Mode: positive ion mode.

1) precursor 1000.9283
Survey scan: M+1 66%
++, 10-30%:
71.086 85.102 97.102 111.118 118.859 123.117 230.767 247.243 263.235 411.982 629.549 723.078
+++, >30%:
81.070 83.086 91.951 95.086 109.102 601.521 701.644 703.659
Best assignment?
[M+NH4]+ of TG 61:3, C64H118O6 (rule-based lipid annotation). tR 22.2 min. Energy setting: 27.5.
Peak formulas, by exact mass: 703.659 C46H87O4+; 701.644 C46H85O4+; 629.549 C41H73O4+; 601.521 C39H69O4+; 247.243 C18H31+; 123.117 C9H15+; 111.118 C8H15+; 109.102 C8H13+; 97.102 C7H13+; 95.086 C7H11+; 85.102 C6H13+; 83.086 C6H11+; 81.070 C6H9+; 71.086 C5H11+

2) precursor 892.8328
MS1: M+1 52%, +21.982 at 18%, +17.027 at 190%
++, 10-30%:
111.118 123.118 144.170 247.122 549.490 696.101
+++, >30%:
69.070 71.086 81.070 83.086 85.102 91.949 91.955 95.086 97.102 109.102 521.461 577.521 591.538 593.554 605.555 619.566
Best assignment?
Ion formula C56H110NO6+; adduct and structure open. Estimated probability 0.99. tR 21.7 min. Energy setting: 27.5.
Peak formulas, by exact mass: 619.566 C40H75O4+; 605.555 C39H73O4+; 593.554 C38H73O4+; 591.538 C38H71O4+; 577.521 C37H69O4+; 549.490 C35H65O4+; 521.461 C33H61O4+; 123.118 C9H15+; 111.118 C8H15+; 109.102 C8H13+; 97.102 C7H13+; 95.086 C7H11+; 85.102 C6H13+; 83.086 C6H11+; 81.070 C6H9+; 71.086 C5H11+; 69.070 C5H9+

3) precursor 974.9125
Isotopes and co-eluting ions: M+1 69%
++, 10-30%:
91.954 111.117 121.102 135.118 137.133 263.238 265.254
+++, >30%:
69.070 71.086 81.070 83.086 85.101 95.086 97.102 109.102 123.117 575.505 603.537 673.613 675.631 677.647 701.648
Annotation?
Lipid: TG 59:2 (C62H116O6, [M+NH4]+). tR 22.1 min. Energy setting: 27.5.
Peak formulas, by exact mass: 701.648 C46H85O4+; 677.647 C44H85O4+; 675.631 C44H83O4+; 673.613 C44H81O4+; 603.537 C39H71O4+; 575.505 C37H67O4+; 265.254 C18H33O+; 263.238 C18H31O+; 137.133 C10H17+; 135.118 C10H15+; 123.117 C9H15+; 121.102 C9H13+; 111.117 C8H15+; 109.102 C8H13+; 97.102 C7H13+; 95.086 C7H11+; 85.101 C6H13+; 83.086 C6H11+; 81.070 C6H9+; 71.086 C5H11+; 69.070 C5H9+

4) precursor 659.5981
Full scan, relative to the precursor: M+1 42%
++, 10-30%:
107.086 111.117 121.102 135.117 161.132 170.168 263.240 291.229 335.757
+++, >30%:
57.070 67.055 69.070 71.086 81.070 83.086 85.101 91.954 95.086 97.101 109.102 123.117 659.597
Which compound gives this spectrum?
C43H79O4+; most likely C43H80O5 as [M+H-H2O]+. No structure assigned. Estimated probability 0.91. tR 21.8 min. Energy setting: 27.5.
Peak formulas, by exact mass: 659.597 C43H79O4+ (precursor); 263.240 C18H31O+; 161.132 C12H17+; 135.117 C10H15+; 123.117 C9H15+; 121.102 C9H13+; 111.117 C8H15+; 109.102 C8H13+; 107.086 C8H11+; 97.101 C7H13+; 95.086 C7H11+; 85.101 C6H13+; 83.086 C6H11+; 81.070 C6H9+; 71.086 C5H11+; 69.070 C5H9+; 67.055 C5H7+; 57.070 C4H9+

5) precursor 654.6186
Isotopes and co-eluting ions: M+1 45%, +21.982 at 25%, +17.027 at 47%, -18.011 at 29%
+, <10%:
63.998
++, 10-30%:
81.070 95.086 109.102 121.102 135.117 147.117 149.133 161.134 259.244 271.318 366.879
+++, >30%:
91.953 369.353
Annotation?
Level 3: CE 17:1 | C44H76O2 | [M+NH4]+. Double-bond position and branching are not determined. tR 21.8 min. Energy setting: 27.5.
Peak formulas, by exact mass: 369.353 C27H45+; 259.244 C19H31+; 161.134 C12H17+; 149.133 C11H17+; 147.117 C11H15+; 135.117 C10H15+; 121.102 C9H13+; 109.102 C8H13+; 95.086 C7H11+; 81.070 C6H9+

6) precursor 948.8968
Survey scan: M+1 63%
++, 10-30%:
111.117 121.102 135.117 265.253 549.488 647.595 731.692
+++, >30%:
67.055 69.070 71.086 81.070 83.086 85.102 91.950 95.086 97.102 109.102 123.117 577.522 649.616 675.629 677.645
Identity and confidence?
Level 3: TG 57:1 | C60H114O6 | [M+NH4]+. tR 22.1 min. Energy setting: 27.5.
Peak formulas, by exact mass: 731.692 C48H91O4+; 677.645 C44H85O4+; 675.629 C44H83O4+; 649.616 C42H81O4+; 647.595 C42H79O4+; 577.522 C37H69O4+; 549.488 C35H65O4+; 265.253 C18H33O+; 135.117 C10H15+; 123.117 C9H15+; 121.102 C9H13+; 111.117 C8H15+; 109.102 C8H13+; 97.102 C7H13+; 95.086 C7H11+; 85.102 C6H13+; 83.086 C6H11+; 81.070 C6H9+; 71.086 C5H11+; 69.070 C5H9+; 67.055 C5H7+

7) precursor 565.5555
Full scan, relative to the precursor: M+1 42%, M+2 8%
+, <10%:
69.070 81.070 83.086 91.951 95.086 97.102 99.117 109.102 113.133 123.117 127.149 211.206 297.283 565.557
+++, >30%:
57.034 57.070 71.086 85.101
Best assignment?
Level 4: C37H73O3+. tR 21.7 min. Energy setting: 27.5.
Peak formulas, by exact mass: 565.557 C37H73O3+ (precursor); 113.133 C8H17+; 99.117 C7H15+; 85.101 C6H13+; 71.086 C5H11+; 57.070 C4H9+; 57.034 C3H5O+

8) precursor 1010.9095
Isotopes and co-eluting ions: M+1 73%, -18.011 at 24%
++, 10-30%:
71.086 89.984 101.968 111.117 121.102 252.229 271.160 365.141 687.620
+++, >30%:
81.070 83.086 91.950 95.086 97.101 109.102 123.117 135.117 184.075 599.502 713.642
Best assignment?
Level 4: C65H120NO6+. tR 21.8 min. Energy setting: 27.5.
Peak formulas, by exact mass: 713.642 C47H85O4+; 599.502 C39H67O4+; 135.117 C10H15+; 123.117 C9H15+; 121.102 C9H13+; 111.117 C8H15+; 109.102 C8H13+; 97.101 C7H13+; 95.086 C7H11+; 83.086 C6H11+; 81.070 C6H9+; 71.086 C5H11+

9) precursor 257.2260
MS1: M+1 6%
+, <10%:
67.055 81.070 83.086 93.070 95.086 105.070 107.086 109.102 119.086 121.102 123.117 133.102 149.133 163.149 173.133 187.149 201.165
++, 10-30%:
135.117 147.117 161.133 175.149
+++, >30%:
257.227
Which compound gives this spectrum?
Ion formula C19H29+; adduct and structure open. Estimated probability 1.00. tR 21.9 min. Energy setting: 27.5.
Chance of each structure: Androstane-3,17-diol, CC12CCC3C(CCC4CC(O)CCC43C)C1CCC2O as [M+H-2H2O]+ (0.17); CC12CCCC1C1CC=C3CC(O)CCC3(C)C1CC2 as [M+H-H2O]+ (0.09); CC12CCCC=C1CCC1C2CCC2(C)C(O)CCC12 as [M+H-H2O]+ (0.09); something else (0.65)
Peak formulas, by exact mass: 257.227 C19H29+ (precursor); 201.165 C15H21+ (loss of C4H8); 187.149 C14H19+ (loss of C5H10); 175.149 C13H19+ (loss of C6H10); 173.133 C13H17+ (loss of C6H12); 163.149 C12H19+ (loss of C7H10); 161.133 C12H17+ (loss of C7H12); 149.133 C11H17+; 147.117 C11H15+; 135.117 C10H15+; 133.102 C10H13+; 123.117 C9H15+; 121.102 C9H13+; 119.086 C9H11+; 109.102 C8H13+; 107.086 C8H11+; 105.070 C8H9+; 95.086 C7H11+; 93.070 C7H9+; 83.086 C6H11+; 81.070 C6H9+; 67.055 C5H7+

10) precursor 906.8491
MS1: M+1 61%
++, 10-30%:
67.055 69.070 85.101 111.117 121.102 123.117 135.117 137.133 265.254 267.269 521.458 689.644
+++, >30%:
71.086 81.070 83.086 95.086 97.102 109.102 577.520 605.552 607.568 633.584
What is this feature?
triacylglycerol; TG 54:1; C57H108O6; [M+NH4]+. tR 21.8 min. Energy setting: 27.5.
Peak formulas, by exact mass: 689.644 C45H85O4+; 633.584 C41H77O4+; 607.568 C39H75O4+; 605.552 C39H73O4+; 577.520 C37H69O4+; 521.458 C33H61O4+; 267.269 C18H35O+; 265.254 C18H33O+; 137.133 C10H17+; 135.117 C10H15+; 123.117 C9H15+; 121.102 C9H13+; 111.117 C8H15+; 109.102 C8H13+; 97.102 C7H13+; 95.086 C7H11+; 85.101 C6H13+; 83.086 C6H11+; 81.070 C6H9+; 71.086 C5H11+; 69.070 C5H9+; 67.055 C5H7+

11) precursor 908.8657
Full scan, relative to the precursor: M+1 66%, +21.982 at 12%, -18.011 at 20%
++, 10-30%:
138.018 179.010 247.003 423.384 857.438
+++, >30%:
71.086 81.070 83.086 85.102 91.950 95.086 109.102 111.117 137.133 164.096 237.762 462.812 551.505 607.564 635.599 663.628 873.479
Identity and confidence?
Ion formula C57H114NO6+; adduct and structure open. Estimated probability 0.97. tR 22.2 min. Energy setting: 27.5.
Peak formulas, by exact mass: 663.628 C43H83O4+; 635.599 C41H79O4+; 607.564 C39H75O4+; 551.505 C35H67O4+; 423.384 C27H51O3+; 137.133 C10H17+; 111.117 C8H15+; 109.102 C8H13+; 95.086 C7H11+; 85.102 C6H13+; 83.086 C6H11+; 81.070 C6H9+; 71.086 C5H11+

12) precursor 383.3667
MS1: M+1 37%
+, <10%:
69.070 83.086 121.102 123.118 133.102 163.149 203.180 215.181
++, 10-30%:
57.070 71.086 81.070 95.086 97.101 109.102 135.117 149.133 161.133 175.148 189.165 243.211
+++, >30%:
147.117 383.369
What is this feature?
Ion formula C28H47+; adduct and structure open. Estimated probability 1.00. tR 21.8 min. Energy setting: 27.5.
Chance of each structure: Campesterol, CC(C)C(C)CCC(C)C1CCC2C3CC=C4CC(O)CCC4(C)C3CCC12C as [M+H-H2O]+ (0.26); 6alpha-hydroxycampestanol, CC(C)C(C)CCC(C)C1CCC2C3CC(O)C4CC(O)CCC4(C)C3CCC12C as [M+H-2H2O]+ (0.04); something else (0.70)
Peak formulas, by exact mass: 383.369 C28H47+ (precursor); 243.211 C18H27+; 215.181 C16H23+; 203.180 C15H23+; 189.165 C14H21+; 175.148 C13H19+; 163.149 C12H19+; 161.133 C12H17+; 149.133 C11H17+; 147.117 C11H15+; 135.117 C10H15+; 133.102 C10H13+; 123.118 C9H15+; 121.102 C9H13+; 109.102 C8H13+; 97.101 C7H13+; 95.086 C7H11+; 83.086 C6H11+; 81.070 C6H9+; 71.086 C5H11+; 69.070 C5H9+; 57.070 C4H9+

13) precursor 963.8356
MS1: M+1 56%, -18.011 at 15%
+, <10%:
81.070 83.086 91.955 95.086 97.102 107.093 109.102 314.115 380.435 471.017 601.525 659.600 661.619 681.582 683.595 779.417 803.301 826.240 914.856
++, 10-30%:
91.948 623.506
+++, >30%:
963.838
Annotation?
C61H112NaO6+; most likely C61H112O6 as [M+Na]+. No structure assigned. Estimated probability 0.95. tR 21.8 min. Energy setting: 27.5.
Peak formulas, by exact mass: 963.838 C61H112NaO6+ (precursor); 661.619 C43H81O4+; 623.506 C39H68NaO4+; 601.525 C39H69O4+; 109.102 C8H13+; 97.102 C7H13+; 95.086 C7H11+; 83.086 C6H11+; 81.070 C6H9+

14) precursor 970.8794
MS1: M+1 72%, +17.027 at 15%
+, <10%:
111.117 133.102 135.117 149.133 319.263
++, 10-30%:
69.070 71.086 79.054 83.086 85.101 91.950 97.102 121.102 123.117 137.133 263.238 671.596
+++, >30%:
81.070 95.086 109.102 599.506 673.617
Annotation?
Level 3: TG 59:4 | C62H112O6 | [M+NH4]+. Only the total of carbons and double bonds is known. tR 21.7 min. Energy setting: 27.5.
Peak formulas, by exact mass: 673.617 C44H81O4+; 671.596 C44H79O4+; 599.506 C39H67O4+; 319.263 C21H35O2+; 263.238 C18H31O+; 149.133 C11H17+; 137.133 C10H17+; 135.117 C10H15+; 133.102 C10H13+; 123.117 C9H15+; 121.102 C9H13+; 111.117 C8H15+; 109.102 C8H13+; 97.102 C7H13+; 95.086 C7H11+; 85.101 C6H13+; 83.086 C6H11+; 81.070 C6H9+; 79.054 C6H7+; 71.086 C5H11+; 69.070 C5H9+

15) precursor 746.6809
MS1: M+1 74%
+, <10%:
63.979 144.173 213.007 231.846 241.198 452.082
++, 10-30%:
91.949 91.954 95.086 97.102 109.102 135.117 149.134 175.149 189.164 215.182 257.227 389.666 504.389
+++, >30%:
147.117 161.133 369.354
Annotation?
CE 24:4, C51H84O2, [M+NH4]+; cholesteryl ester by its class-specific fragments. tR 21.9 min. Energy setting: 27.5.
Peak formulas, by exact mass: 369.354 C27H45+; 257.227 C19H29+; 189.164 C14H21+; 175.149 C13H19+; 161.133 C12H17+; 149.134 C11H17+; 147.117 C11H15+; 135.117 C10H15+; 109.102 C8H13+; 97.102 C7H13+; 95.086 C7H11+

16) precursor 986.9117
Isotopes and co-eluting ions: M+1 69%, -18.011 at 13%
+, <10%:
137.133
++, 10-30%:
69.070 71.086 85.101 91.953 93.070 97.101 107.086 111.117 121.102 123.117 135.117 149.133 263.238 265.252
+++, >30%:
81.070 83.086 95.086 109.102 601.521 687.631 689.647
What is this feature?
[M+NH4]+ of TG 60:3, C63H116O6 (rule-based lipid annotation). tR 22.1 min. Energy setting: 27.5.
Peak formulas, by exact mass: 689.647 C45H85O4+; 687.631 C45H83O4+; 601.521 C39H69O4+; 265.252 C18H33O+; 263.238 C18H31O+; 149.133 C11H17+; 137.133 C10H17+; 135.117 C10H15+; 123.117 C9H15+; 121.102 C9H13+; 111.117 C8H15+; 109.102 C8H13+; 107.086 C8H11+; 97.101 C7H13+; 95.086 C7H11+; 93.070 C7H9+; 85.101 C6H13+; 83.086 C6H11+; 81.070 C6H9+; 71.086 C5H11+; 69.070 C5H9+

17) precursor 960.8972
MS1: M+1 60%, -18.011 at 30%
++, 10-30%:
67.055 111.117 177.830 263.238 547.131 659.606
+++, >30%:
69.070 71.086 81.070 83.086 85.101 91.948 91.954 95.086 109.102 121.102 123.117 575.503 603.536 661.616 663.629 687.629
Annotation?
Ion formula C61H118NO6+; adduct and structure open. Estimated probability 1.00. tR 22.2 min. Energy setting: 27.5.
Peak formulas, by exact mass: 687.629 C45H83O4+; 663.629 C43H83O4+; 661.616 C43H81O4+; 603.536 C39H71O4+; 575.503 C37H67O4+; 263.238 C18H31O+; 123.117 C9H15+; 121.102 C9H13+; 111.117 C8H15+; 109.102 C8H13+; 95.086 C7H11+; 85.101 C6H13+; 83.086 C6H11+; 81.070 C6H9+; 71.086 C5H11+; 69.070 C5H9+; 67.055 C5H7+

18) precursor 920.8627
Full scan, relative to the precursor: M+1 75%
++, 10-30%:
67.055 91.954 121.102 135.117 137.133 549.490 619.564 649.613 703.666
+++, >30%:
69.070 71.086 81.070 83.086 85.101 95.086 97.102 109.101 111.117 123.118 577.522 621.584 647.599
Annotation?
Level 3: TG 55:1 | C58H110O6 | [M+NH4]+. Sum composition; the individual chains are not resolved. tR 21.8 min. Energy setting: 27.5.
Peak formulas, by exact mass: 703.666 C46H87O4+; 649.613 C42H81O4+; 647.599 C42H79O4+; 621.584 C40H77O4+; 619.564 C40H75O4+; 577.522 C37H69O4+; 549.490 C35H65O4+; 137.133 C10H17+; 135.117 C10H15+; 123.118 C9H15+; 121.102 C9H13+; 111.117 C8H15+; 109.101 C8H13+; 97.102 C7H13+; 95.086 C7H11+; 85.101 C6H13+; 83.086 C6H11+; 81.070 C6H9+; 71.086 C5H11+; 69.070 C5H9+; 67.055 C5H7+

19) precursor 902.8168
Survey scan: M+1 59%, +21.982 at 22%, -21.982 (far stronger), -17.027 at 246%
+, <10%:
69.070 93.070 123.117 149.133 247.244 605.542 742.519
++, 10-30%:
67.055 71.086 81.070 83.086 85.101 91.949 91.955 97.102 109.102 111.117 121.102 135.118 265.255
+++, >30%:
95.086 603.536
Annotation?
Ion formula C55H109NNaO6+; adduct and structure open. This ion alone may not settle the call. Estimated probability 0.93. tR 21.8 min. Energy setting: 27.5.
Peak formulas, by exact mass: 603.536 C37H72NaO4+; 265.255 C18H33O+; 247.244 C18H31+; 149.133 C11H17+; 135.118 C10H15+; 123.117 C9H15+; 121.102 C9H13+; 111.117 C8H15+; 109.102 C8H13+; 97.102 C7H13+; 95.086 C7H11+; 93.070 C7H9+; 85.101 C6H13+; 83.086 C6H11+; 81.070 C6H9+; 71.086 C5H11+; 69.070 C5H9+; 67.055 C5H7+

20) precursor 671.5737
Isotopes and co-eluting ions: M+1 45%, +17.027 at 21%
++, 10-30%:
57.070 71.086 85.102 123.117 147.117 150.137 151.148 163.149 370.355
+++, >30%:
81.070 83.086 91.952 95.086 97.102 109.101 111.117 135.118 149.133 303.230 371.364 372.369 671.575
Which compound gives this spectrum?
[M+Na]+ of CE 18:2, C45H76O2. This ion alone may not settle the call. Estimated probability 0.91. tR 22.0 min. Energy setting: 27.5.
Peak formulas, by exact mass: 671.575 C45H76NaO2+ (precursor); 303.230 C18H32NaO2+; 163.149 C12H19+; 151.148 C11H19+; 149.133 C11H17+; 147.117 C11H15+; 135.118 C10H15+; 123.117 C9H15+; 111.117 C8H15+; 109.101 C8H13+; 97.102 C7H13+; 95.086 C7H11+; 85.102 C6H13+; 83.086 C6H11+; 81.070 C6H9+; 71.086 C5H11+; 57.070 C4H9+

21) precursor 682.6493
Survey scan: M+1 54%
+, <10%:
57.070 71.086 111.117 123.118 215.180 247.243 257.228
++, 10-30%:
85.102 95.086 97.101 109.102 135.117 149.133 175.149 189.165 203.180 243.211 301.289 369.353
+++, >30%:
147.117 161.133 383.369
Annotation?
[M+NH4]+ of C46H80O2: SE 28:1/18:1, CCCCCCCCC=CCCCCCCCC(=O)OC1CCC2(C)C(=CCC3C2CCC2(C)C(C(C)CCC(C)C(C)C)CCC32)C1, or an isomer much like it. Class: Steroids and steroid derivatives. Estimated probability 0.92. tR 22.0 min. Energy setting: 27.5.
Chance of each structure for C46H80O2 [M+NH4]+: SE 28:1/18:1, CCCCCCCCC=CCCCCCCCC(=O)OC1CCC2(C)C(=CCC3C2CCC2(C)C(C(C)CCC(C)C(C)C)CCC32)C1 (0.12); CCCCCCCCCC=CCCCCCC(=O)OC1CCC2(C)C(=CCC3C2CCC2(C)C(C(C)CCC(CC)C(C)C)CCC32)C1 (0.04); something else (0.84)
Peak formulas, by exact mass: 383.369 C28H47+; 369.353 C27H45+; 301.289 C22H37+; 257.228 C19H29+; 247.243 C18H31+; 243.211 C18H27+; 215.180 C16H23+; 203.180 C15H23+; 189.165 C14H21+; 175.149 C13H19+; 161.133 C12H17+; 149.133 C11H17+; 147.117 C11H15+; 135.117 C10H15+; 123.118 C9H15+; 111.117 C8H15+; 109.102 C8H13+; 97.101 C7H13+; 95.086 C7H11+; 85.102 C6H13+; 71.086 C5H11+; 57.070 C4H9+

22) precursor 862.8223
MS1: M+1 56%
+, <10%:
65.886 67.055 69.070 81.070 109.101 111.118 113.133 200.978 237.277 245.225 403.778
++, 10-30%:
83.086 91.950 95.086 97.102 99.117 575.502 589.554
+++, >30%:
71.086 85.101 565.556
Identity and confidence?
Ion formula probably C55H108NO5+. tR 21.7 min. Energy setting: 27.5.
Peak formulas, by exact mass: 589.554 C39H73O3+; 565.556 C37H73O3+; 245.225 C18H29+; 113.133 C8H17+; 111.118 C8H15+; 109.101 C8H13+; 99.117 C7H15+; 97.102 C7H13+; 95.086 C7H11+; 85.101 C6H13+; 83.086 C6H11+; 81.070 C6H9+; 71.086 C5H11+; 69.070 C5H9+; 67.055 C5H7+

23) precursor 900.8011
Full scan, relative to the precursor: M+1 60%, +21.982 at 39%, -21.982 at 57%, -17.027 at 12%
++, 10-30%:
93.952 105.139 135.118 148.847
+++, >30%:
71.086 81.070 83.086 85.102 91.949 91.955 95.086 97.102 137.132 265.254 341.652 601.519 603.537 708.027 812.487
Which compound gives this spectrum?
Lipid: TG 54:4 (C57H102O6, [M+NH4]+). tR 22.0 min. Energy setting: 27.5.
Peak formulas, by exact mass: 603.537 C39H71O4+; 601.519 C39H69O4+; 265.254 C18H33O+; 137.132 C10H17+; 135.118 C10H15+; 97.102 C7H13+; 95.086 C7H11+; 85.102 C6H13+; 83.086 C6H11+; 81.070 C6H9+; 71.086 C5H11+

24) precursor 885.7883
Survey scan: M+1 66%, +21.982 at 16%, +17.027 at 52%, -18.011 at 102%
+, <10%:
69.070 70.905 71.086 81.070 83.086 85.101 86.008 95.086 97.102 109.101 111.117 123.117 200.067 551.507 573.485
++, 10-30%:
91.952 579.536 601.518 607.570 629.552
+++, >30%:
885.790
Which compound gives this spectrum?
C55H106NaO6+; most likely C55H106O6 as [M+Na]+. No structure assigned. Estimated probability 0.90. tR 21.7 min. Energy setting: 27.5.
Peak formulas, by exact mass: 885.790 C55H106NaO6+ (precursor); 629.552 C39H74NaO4+; 601.518 C37H70NaO4+; 573.485 C35H66NaO4+; 123.117 C9H15+; 111.117 C8H15+; 109.101 C8H13+; 97.102 C7H13+; 95.086 C7H11+; 85.101 C6H13+; 83.086 C6H11+; 81.070 C6H9+; 71.086 C5H11+; 69.070 C5H9+

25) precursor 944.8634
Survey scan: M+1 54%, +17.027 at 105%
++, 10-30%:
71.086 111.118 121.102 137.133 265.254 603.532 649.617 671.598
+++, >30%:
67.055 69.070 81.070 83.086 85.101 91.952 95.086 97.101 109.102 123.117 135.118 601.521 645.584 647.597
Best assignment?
[M+NH4]+ of TG 57:3, C60H110O6 (rule-based lipid annotation). Only the total of carbons and double bonds is known. tR 21.7 min. Energy setting: 27.5.
Peak formulas, by exact mass: 671.598 C44H79O4+; 649.617 C42H81O4+; 647.597 C42H79O4+; 645.584 C42H77O4+; 603.532 C39H71O4+; 601.521 C39H69O4+; 265.254 C18H33O+; 137.133 C10H17+; 135.118 C10H15+; 123.117 C9H15+; 121.102 C9H13+; 111.118 C8H15+; 109.102 C8H13+; 97.101 C7H13+; 95.086 C7H11+; 85.101 C6H13+; 83.086 C6H11+; 81.070 C6H9+; 71.086 C5H11+; 69.070 C5H9+; 67.055 C5H7+

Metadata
MS platform: Thermo Q Exactive Orbitrap
Sample: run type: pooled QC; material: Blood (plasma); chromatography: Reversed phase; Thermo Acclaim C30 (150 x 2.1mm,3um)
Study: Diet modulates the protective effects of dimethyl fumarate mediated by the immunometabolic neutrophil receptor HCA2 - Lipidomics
